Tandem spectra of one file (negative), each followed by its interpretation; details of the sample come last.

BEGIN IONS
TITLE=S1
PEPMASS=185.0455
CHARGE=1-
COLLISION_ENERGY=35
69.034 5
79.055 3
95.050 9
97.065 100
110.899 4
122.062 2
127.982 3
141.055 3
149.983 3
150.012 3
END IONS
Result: Likely formula C8H10O5 ([M-H]-, ion C8H9O5-). (p = 0.97). It comes off at 5.6 min.
Candidates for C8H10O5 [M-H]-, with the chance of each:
- 3-(2-hydroxy-4-methyl-5-oxo-2H-furan-3-yl)propanoic acid, CC1=C(CCC(=O)O)C(O)OC1=O 0.10
- something else 0.90
Assigned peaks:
- 69.034 = C4H5O-
- 95.050 = C6H7O-
- 97.065 = C6H9O-

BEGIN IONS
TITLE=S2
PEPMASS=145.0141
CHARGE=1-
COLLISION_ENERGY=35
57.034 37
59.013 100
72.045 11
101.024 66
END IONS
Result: Ion formula C5H5O5-; adduct and structure open. (p = 0.99). It comes off at 5.4 min.
Assigned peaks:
- 57.034 = C3H5O-
- 59.013 = C2H3O2-
- 101.024 = C4H5O3-

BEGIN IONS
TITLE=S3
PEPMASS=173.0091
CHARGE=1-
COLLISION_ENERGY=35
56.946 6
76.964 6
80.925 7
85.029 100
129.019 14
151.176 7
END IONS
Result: Ion formula C6H5O6-; adduct and structure open. Class: Carboxylic acids and derivatives. (p = 1.00). It comes off at 5.5 min.
Assigned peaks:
- 85.029 = C4H5O2-
- 129.019 = C5H5O4-

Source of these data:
Sample origin: Vibrio cholerae
Acquired on: Thermo Fusion Orbitrap
Sample: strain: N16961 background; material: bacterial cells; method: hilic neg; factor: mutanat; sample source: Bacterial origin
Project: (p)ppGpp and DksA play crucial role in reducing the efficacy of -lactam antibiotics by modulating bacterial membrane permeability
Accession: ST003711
